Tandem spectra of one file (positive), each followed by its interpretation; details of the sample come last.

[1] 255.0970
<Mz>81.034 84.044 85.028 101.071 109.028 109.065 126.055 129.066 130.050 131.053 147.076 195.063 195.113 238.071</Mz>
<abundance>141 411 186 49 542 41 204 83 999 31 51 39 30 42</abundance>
<ion>"C5H5O+" "C4H6NO+" "C4H5O2+" "C4H9N2O+" "C6H5O2+" "C7H9O+" "C6H8NO2+" "C5H9N2O2+" "C5H8NO3+" "" "C5H11N2O3+" "" "" "C11H12NO5+"</ion>
Level 3: related to the [M+H]+ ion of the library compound, CC=CC=CC(=O)NC(CCC(N)=O)C(=O)O, with +O -H2 (+13.9793 Da). Formula C11H14N2O5, [M+H]+. Most simply CH2 oxidized to a carbonyl, position undetermined. The link is tentative. Retention 0.5 min.

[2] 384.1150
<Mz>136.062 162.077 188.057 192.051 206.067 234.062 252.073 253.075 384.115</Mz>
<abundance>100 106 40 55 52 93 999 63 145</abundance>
<ion>"C5H6N5+ protonated adenine" "C7H8N5+" "C8H6N5O+" "C7H6N5O2+" "C8H8N5O2+" "C9H8N5O3+" "C9H10N5O4+ (*n1cnc2c(NC(CC(=O)O)C(=O)O)ncnc21)" "" "C14H18N5O8+ (precursor)"</ion>
Level 2: S-N6-succinyladenosine | C14H17N5O8 | [M+H]+ | O=C(O)CC(Nc1ncnc2c1ncn2C1OC(CO)C(O)C1O)C(=O)O. Retention 0.6 min.

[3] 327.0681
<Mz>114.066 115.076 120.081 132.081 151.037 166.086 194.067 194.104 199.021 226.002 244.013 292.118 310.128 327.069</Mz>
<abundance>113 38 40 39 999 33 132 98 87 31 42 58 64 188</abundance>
<ion>"" "" "" "" "C6H8NaO3+" "" "" "" "C6H8NaO6+" "" "" "" "" "C12H16NaO9+ (precursor)"</ion>
Ion C12H16NaO9+, likely [M+Na]+ of C12H16O9; structure open. Class: Organooxygen compounds. Retention 0.6 min.
Structure candidates for C12H16O9 [M+Na]+, most likely first: CC1=C(OC2OC(C(=O)O)C(O)C(O)C2O)C(=O)C(C)O1 (in silico), p=11% | something else, p=89%

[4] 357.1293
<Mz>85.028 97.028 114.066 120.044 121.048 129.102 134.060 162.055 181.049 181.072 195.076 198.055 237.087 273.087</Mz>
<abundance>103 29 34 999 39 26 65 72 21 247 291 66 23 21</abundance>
<ion>"C4H5O2+" "" "" "C7H6NO+" "" "" "C8H8NO+" "C9H8NO2+" "" "" "C9H11N2O3+" "C12H8NO2+" "" ""</ion>
Ion C15H21N2O8+, likely [M+H]+ of C15H20N2O8; structure open. Retention 0.6 min.
Structure candidates for C15H20N2O8 [M+H]+, most likely first: O=C(O)CNC(=O)c1ccccc1NC1OC(CO)C(O)C(O)C1O (in silico), p=13% | O=C(O)CNC(=O)c1ccc(NC2OC(CO)C(O)C(O)C2O)cc1 (in silico), p=3% | something else, p=84%

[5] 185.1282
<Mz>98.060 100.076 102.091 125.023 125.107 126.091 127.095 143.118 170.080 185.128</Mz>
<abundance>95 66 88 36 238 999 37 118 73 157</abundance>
<ion>"C5H8NO+" "C5H10NO+" "C5H12NO+" "" "C7H13N2+" "C7H12NO+" "" "C7H15N2O+" "" "C9H17N2O2+ (precursor)"</ion>
Ion formula C9H17N2O2+; adduct and structure open. Retention 0.6 min.

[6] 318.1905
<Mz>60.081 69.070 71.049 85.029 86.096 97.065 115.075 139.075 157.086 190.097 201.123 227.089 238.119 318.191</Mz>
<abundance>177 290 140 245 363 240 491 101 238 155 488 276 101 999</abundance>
<ion>"C3H10N+" "C5H9+" "C4H7O+" "C4H5O2+" "C5H12N+" "C6H9O+" "C6H11O2+" "C8H11O2+" "C8H13O3+" "" "" "" "C13H18O4+•" "C15H28NO6+ (precursor)"</ion>
Lipid: CAR 8:1;O2 (C15H27NO6, [M+H]+). The places of the oxygens and of any double bond are not determined. Retention 0.6 min.

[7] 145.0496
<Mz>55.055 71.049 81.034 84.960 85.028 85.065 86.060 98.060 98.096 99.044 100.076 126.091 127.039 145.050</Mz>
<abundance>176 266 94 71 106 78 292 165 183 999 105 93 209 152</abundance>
<ion>"C4H7+" "C4H7O+" "C5H5O+" "" "C4H5O2+" "" "" "" "" "C5H7O2+" "" "" "C6H7O3+" "C6H9O4+ (precursor)"</ion>
Ion formula C6H9O4+; adduct and structure open. Retention 0.6 min.

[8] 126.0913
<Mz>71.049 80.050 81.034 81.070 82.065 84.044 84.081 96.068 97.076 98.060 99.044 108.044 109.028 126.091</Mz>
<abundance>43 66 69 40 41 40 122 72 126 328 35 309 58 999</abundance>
<ion>"C4H7O+" "C5H6N+" "C5H5O+" "C6H9+" "C5H8N+" "C4H6NO+" "C5H10N+" "" "" "C5H8NO+" "" "" "" "C7H12NO+ (precursor)"</ion>
Ion formula C7H12NO+; adduct and structure open. Possibly formed in the source. Retention 0.6 min.

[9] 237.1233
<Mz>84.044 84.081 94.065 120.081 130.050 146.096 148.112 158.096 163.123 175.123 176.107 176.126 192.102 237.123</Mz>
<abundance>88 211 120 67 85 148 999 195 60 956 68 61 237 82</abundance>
<ion>"C4H6NO+" "C5H10N+" "C6H8N+" "C8H10N+" "C5H8NO3+" "C10H12N+" "C10H14N+" "C11H12N+" "C10H15N2+" "C11H15N2+" "C11H14NO+" "" "C11H14NO2+" "C12H17N2O3+ (precursor)"</ion>
Ion formula C12H17N2O3+; adduct and structure open. Retention 0.6 min.
Structure candidates for C12H18N2O4 [M+H-H2O]+, most likely first: pyrraline, NC(CCCCn1c(C=O)ccc1CO)C(=O)O, p=25% | something else, p=75%

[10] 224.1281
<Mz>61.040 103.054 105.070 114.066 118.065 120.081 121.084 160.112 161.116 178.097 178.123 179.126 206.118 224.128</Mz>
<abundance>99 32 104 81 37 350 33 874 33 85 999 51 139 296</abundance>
<ion>"" "" "C8H9+" "" "" "C8H10N+" "" "C11H14N+" "" "" "C11H16NO+" "" "C12H16NO2+" "C12H18NO3+ (precursor)"</ion>
Ion formula C12H18NO3+; adduct and structure open. Retention 0.6 min.

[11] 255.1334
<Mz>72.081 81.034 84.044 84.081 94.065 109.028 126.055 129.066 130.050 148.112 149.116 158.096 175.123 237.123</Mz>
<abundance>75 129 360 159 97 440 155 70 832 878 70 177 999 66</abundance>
<ion>"C4H10N+" "C5H5O+" "C4H6NO+" "C5H10N+" "C6H8N+" "C6H5O2+" "C6H8NO2+" "C5H9N2O2+" "C5H8NO3+" "C10H14N+" "" "C11H12N+" "C11H15N2+" "C12H17N2O3+"</ion>
Ion C12H19N2O4+, likely [M+H]+ of C12H18N2O4; structure open. Retention 0.6 min.
Structure candidates for C12H18N2O4 [M+H]+, most likely first: pyrraline, NC(CCCCn1c(C=O)ccc1CO)C(=O)O, p=21% | CCC=CC=CC(=O)NC(CCC(N)=O)C(=O)O (in silico), p=3% | something else, p=76%

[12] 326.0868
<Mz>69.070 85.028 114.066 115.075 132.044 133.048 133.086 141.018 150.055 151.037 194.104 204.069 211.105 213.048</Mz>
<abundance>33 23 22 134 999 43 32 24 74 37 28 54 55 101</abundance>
<ion>"" "" "" "C6H11O2+" "C8H6NO+" "" "" "" "C8H8NO2+" "" "" "" "" ""</ion>
Ion C14H16NO8+, likely [M+H]+ of C14H15NO8; structure open. Class: Organooxygen compounds. Retention 0.7 min.
Structure candidates for C14H15NO8 [M+H]+, most likely first: O=C1Nc2ccccc2C1OC1OC(C(=O)O)C(O)C(O)C1O (in silico), p=8% | Dihyroxy-1H-indole glucuronide I, O=C(O)C1OC(Oc2cc3[nH]ccc3cc2O)C(O)C(O)C1O, p=3% | something else, p=89%

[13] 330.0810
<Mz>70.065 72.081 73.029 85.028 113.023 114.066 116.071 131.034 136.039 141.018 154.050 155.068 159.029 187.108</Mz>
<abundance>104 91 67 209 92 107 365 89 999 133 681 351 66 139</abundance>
<ion>"C4H8N+" "C4H10N+" "C3H5O2+" "C4H5O2+" "C5H5O3+" "" "C5H10NO2+" "C5H7O4+" "C7H6NO2+" "C6H5O4+" "C7H8NO3+" "" "C6H7O5+" ""</ion>
Ion C13H16NO9+, likely [M+H]+ of C13H15NO9; structure open. Retention 0.7 min.

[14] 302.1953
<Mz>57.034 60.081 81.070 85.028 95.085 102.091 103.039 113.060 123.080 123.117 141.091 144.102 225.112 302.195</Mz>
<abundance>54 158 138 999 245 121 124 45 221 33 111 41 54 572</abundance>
<ion>"C3H5O+" "C3H10N+" "C6H9+" "C4H5O2+" "C7H11+" "C5H12NO+" "C4H7O3+" "C6H9O2+" "C8H11O+" "" "C8H13O2+" "C7H14NO2+" "C12H17O4+" "C15H28NO5+ (precursor)"</ion>
Fragments are those of a acylcarnitine. Mass fits CAR 8:1;O, C15H27NO5, as [M+H]+. Retention 0.7 min.

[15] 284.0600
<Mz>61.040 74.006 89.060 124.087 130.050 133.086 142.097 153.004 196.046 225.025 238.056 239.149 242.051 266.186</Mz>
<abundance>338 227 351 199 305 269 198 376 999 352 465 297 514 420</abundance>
<ion>"" "C2H4NS+" "C4H9O2+" "" "C5H8NO3+" "C6H13O3+" "" "C4H9O2S2+" "C6H14NO2S2+" "C7H13O4S2+" "C8H16NO3S2+" "" "C7H16NO4S2+" ""</ion>
Ion C9H18NO5S2+, likely [M+H]+ of C9H17NO5S2; structure open. Class: Carboxylic acids and derivatives. Retention 0.7 min.
Structure candidates for C9H17NO5S2 [M+H]+, most likely first: CC(=O)NC(CSCCCS(C)(=O)=O)C(=O)O (in silico), p=13% | 2-acetamido-3-(2-ethylsulfonylethylsulfanyl)propanoic acid, CCS(=O)(=O)CCSCC(NC(C)=O)C(=O)O, p=6% | something else, p=81%

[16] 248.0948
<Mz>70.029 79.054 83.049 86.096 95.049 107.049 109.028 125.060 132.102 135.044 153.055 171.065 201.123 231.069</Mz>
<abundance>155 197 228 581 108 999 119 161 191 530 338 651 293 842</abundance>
<ion>"" "C6H7+" "C5H7O+" "" "C6H7O+" "C7H7O+" "C6H5O2+" "C7H9O2+" "" "C8H7O2+" "C8H9O3+" "C8H11O4+" "" "C10H15O4S+"</ion>
Ion formula C10H18NO4S+; adduct and structure open. Retention 0.7 min.

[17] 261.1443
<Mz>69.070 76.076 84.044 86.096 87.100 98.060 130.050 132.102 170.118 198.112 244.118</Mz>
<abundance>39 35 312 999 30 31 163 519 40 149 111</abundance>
<ion>"" "" "C4H6NO+" "C5H12N+" "" "" "C5H8NO3+" "C6H14NO2+" "C9H16NO2+" "C10H16NO3+" "C11H18NO5+"</ion>
C11H20N2O5, seen as [M+H]+. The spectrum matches gamma-Glutamylleucine, OC(=O)C(N)CCC(=O)NC(CC(C)C)C(=O)O (MSI level 2). Isomers are not excluded. Retention 0.7 min.

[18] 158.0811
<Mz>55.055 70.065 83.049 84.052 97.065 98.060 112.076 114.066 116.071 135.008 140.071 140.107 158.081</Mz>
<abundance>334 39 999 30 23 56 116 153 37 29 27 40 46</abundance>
<ion>"C4H7+" "" "C5H7O+" "" "" "C5H8NO+" "C6H10NO+" "" "" "" "" "" "C7H12NO3+ (precursor)"</ion>
Ion C7H12NO3+, likely [M+H]+ of C7H11NO3; structure open. Retention 0.7 min.
Structure candidates for C7H11NO3 [M+H]+, most likely first: Tiglylglycine, CC=C(C)C(=O)NCC(=O)O, p=18% | CC(C)=CC(=O)NCC(=O)O, p=7% | something else, p=75%

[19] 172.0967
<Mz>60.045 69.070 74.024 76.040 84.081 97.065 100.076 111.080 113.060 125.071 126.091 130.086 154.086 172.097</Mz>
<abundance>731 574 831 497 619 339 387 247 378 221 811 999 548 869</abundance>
<ion>"C2H6NO+" "C5H9+" "C2H4NO2+" "C2H6NO2+" "C5H10N+" "C6H9O+" "C5H10NO+" "C7H11O+" "C6H9O2+" "" "C7H12NO+" "C6H12NO2+" "C8H12NO2+" "C8H14NO3+ (precursor)"</ion>
Ion formula C8H14NO3+; adduct and structure open. Retention 0.7 min.

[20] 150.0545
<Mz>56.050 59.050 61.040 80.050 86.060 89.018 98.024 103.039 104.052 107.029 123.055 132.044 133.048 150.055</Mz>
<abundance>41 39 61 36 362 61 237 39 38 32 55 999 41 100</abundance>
<ion>"" "" "" "" "" "" "C4H4NO2+" "" "" "" "" "C8H6NO+" "" "C8H8NO2+ (precursor)"</ion>
Ion C8H8NO2+, likely [M+H]+ of C8H7NO2; structure open. Retention 0.7 min.
Structure candidates for C8H7NO2 [M+H]+, most likely first: 3H-indole-2,3-diol, OC1=Nc2ccccc2C1O, p=22% | something else, p=78%

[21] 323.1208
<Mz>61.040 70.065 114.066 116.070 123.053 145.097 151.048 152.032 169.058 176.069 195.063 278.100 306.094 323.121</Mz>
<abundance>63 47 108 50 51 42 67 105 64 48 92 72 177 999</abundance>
<ion>"" "C4H8N+" "" "C5H10NO2+" "C4H8N2NaO+" "C6H13N2O2+" "C5H8N2NaO2+" "C5H7NNaO3+" "C5H10N2NaO3+" "C8H11NNaO2+" "C8H12NaO4+" "C12H17NNaO5+" "C13H17NNaO6+" "C13H20N2NaO6+ (precursor)"</ion>
Ion C13H20N2NaO6+, likely [M+Na]+ of C13H20N2O6; structure open. Class: Carboxylic acids and derivatives. Retention 0.8 min.

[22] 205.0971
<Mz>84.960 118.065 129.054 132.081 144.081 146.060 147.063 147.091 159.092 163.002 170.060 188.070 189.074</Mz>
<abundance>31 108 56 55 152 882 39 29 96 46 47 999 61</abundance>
<ion>"" "C8H8N+" "" "C9H10N+" "C10H10N+" "C9H8NO+" "" "" "C10H11N2+" "" "C11H8NO+" "C11H10NO2+" ""</ion>
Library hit: Tryptophan; C11H12N2O2; [M+H]+; c1(CC(N)C(=O)O)c[nH]c2ccccc12. Ambiguous: O=C(O)CNCc1c[nH]c2ccccc12 fits too. Retention 0.8 min.

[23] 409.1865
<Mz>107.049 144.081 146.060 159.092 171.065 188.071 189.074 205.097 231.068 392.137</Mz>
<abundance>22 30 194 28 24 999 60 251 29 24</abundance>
<ion>"" "" "C9H8NO+" "" "" "C11H10NO2+" "" "C11H13N2O2+" "" ""</ion>
Ion formula C22H25N4O4+; adduct and structure open. Retention 0.8 min.
Structure candidates for C11H12N2O2 [2M+H]+, most likely first: Tryptophan, NC(Cc1c[nH]c2ccccc12)C(=O)O, p=30% | something else, p=70%

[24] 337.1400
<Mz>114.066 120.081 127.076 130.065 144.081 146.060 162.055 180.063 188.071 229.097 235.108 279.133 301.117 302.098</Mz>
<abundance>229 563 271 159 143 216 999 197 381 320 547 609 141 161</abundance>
<ion>"" "C8H10N+" "C7H11O2+" "C9H8N+" "C10H10N+" "C9H8NO+" "C9H8NO2+" "" "C11H10NO2+" "C13H13N2O2+" "C12H15N2O3+" "C14H19N2O4+" "C16H17N2O4+" ""</ion>
Ion C16H21N2O6+, likely [M+H]+ of C16H20N2O6; structure open. Retention 0.8 min.

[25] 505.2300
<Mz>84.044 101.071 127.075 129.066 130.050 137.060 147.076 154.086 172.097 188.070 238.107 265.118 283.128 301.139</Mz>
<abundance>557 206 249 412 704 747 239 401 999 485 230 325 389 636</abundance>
<ion>"C4H6NO+" "C4H9N2O+" "C7H11O2+" "C5H9N2O2+" "C5H8NO3+" "C8H9O2+" "C5H11N2O3+" "C8H12NO2+" "C8H14NO3+" "C11H10NO2+" "C12H16NO4+" "C13H17N2O4+" "C13H19N2O5+" "C13H21N2O6+"</ion>
Ion C24H33N4O8+, likely [M+H]+ of C24H32N4O8; structure open. Class: Carboxylic acids and derivatives. Retention 0.8 min.

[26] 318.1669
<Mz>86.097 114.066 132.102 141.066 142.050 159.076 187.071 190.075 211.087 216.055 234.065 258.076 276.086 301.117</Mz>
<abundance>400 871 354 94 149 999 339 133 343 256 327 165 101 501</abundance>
<ion>"C5H12N+" "C4H8N3O+" "C6H14NO2+" "C6H9N2O2+" "C6H8NO3+" "C6H11N2O3+" "C7H11N2O4+" "" "" "" "" "" "" ""</ion>
Ion C13H24N3O6+, likely [M+H]+ of C13H23N3O6; structure open. Retention 0.9 min.

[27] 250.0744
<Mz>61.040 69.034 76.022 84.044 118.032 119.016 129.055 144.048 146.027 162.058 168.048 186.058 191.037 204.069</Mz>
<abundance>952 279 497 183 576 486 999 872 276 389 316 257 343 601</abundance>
<ion>"" "C4H5O+" "C2H6NS+" "C4H6NO+" "C4H8NOS+" "C4H7O2S+" "C6H9O3+" "C6H10NOS+" "C5H8NO2S+" "C6H12NO2S+" "C8H10NOS+" "C8H12NO2S+" "C7H11O4S+" "C8H14NO3S+"</ion>
Ion C9H16NO5S+, likely [M+H]+ of C9H15NO5S; structure open. Retention 0.9 min.
Structure candidates for C9H15NO5S [M+H]+, most likely first: CC(=O)NC(CSCC(C)C(=O)O)C(=O)O, p=16% | 3-[(2R)-2-acetamido-2-carboxyethyl]sulfanylbutanoic acid, CC(=O)NC(CSC(C)CC(=O)O)C(=O)O, p=10% | something else, p=74%

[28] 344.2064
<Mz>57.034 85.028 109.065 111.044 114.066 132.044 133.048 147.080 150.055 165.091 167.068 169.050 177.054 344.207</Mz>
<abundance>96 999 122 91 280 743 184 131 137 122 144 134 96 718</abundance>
<ion>"C3H5O+" "C4H5O2+" "C7H9O+" "C6H7O2+" "" "C8H6NO+" "" "C10H11O+" "C8H8NO2+" "C10H13O2+" "" "C8H9O4+" "C10H9O3+" "C17H30NO6+ (precursor)"</ion>
acylcarnitine; CAR 10:2;O2; C17H29NO6; [M+H]+. Retention 0.9 min.

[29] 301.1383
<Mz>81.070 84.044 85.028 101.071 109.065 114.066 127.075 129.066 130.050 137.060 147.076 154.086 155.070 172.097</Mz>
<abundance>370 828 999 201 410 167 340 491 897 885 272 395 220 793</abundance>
<ion>"C6H9+" "C4H6NO+" "C4H5O2+" "C4H9N2O+" "C7H9O+" "" "C7H11O2+" "C5H9N2O2+" "C5H8NO3+" "C8H9O2+" "C5H11N2O3+" "C8H12NO2+" "C8H11O3+" "C8H14NO3+"</ion>
Ion formula C13H21N2O6+; adduct and structure open. Retention 0.9 min.

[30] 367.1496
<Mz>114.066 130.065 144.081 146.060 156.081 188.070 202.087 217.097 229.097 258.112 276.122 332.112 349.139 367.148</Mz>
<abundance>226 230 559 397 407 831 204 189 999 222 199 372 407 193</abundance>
<ion>"" "C9H8N+" "C10H10N+" "C9H8NO+" "C11H10N+" "C11H10NO2+" "C12H12NO2+" "" "C13H13N2O2+" "C15H16NO3+" "C15H18NO4+" "C17H18NO6+" "" "C17H23N2O7+ (precursor)"</ion>
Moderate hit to 1-beta-D-Glucopyranosyl-L-tryptophan, NC(Cc1cn(C2OC(CO)C(O)C(O)C2O)c2ccccc12)C(=O)O; C17H22N2O7 as [M+H]+. The formula is firmer than the structure. Retention 1.0 min.

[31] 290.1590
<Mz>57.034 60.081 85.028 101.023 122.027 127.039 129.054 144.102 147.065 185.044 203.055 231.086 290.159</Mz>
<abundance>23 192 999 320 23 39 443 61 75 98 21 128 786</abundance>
<ion>"" "C3H10N+" "C4H5O2+" "C4H5O3+" "" "" "C6H9O3+" "C7H14NO2+" "C6H11O4+" "" "" "C10H15O6+" "C13H24NO6+ (precursor)"</ion>
Lipid: CAR 6:1;O2 (C13H23NO6, [M+H]+). The places of the oxygens and of any double bond are not determined. Retention 1.0 min.

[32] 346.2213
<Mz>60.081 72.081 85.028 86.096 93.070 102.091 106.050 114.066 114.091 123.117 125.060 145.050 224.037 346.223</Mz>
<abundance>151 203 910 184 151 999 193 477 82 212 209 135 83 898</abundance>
<ion>"C3H10N+" "C4H10N+" "C4H5O2+" "C5H12N+" "C7H9+" "C5H12NO+" "C3H8NO3+" "" "C6H12NO+" "C9H15+" "C7H9O2+" "C6H9O4+" "" "C17H32NO6+ (precursor)"</ion>
Level 3: CAR 10:1;O2 | C17H31NO6 | [M+H]+. Retention 1.0 min.

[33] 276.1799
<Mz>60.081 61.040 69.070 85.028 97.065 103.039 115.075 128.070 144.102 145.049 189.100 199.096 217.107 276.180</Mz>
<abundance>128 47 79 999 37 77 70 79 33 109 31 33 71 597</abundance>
<ion>"C3H10N+" "" "C5H9+" "C4H5O2+" "" "C4H7O3+" "C6H11O2+" "C6H10NO2+" "" "C6H9O4+" "" "" "C10H17O5+" "C13H26NO5+ (precursor)"</ion>
acylcarnitine; CAR 6:0;O; C13H25NO5; [M+H]+. Only the carbons, unsaturation and extra oxygens of the chain are known. Retention 1.0 min.

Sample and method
Organism or sample type: Homo sapiens
Acquired on: Q Exactive
Preparation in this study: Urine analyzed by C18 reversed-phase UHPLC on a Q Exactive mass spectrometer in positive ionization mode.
Method: C18 RP-UHPLC positive mode, Q Exactive
Clinical group: type 1 diabetes
Material: urine
Data set: SEED Grants - - Urine
Keywords: GNPS, Urine, SEED Grants, Metabolomics
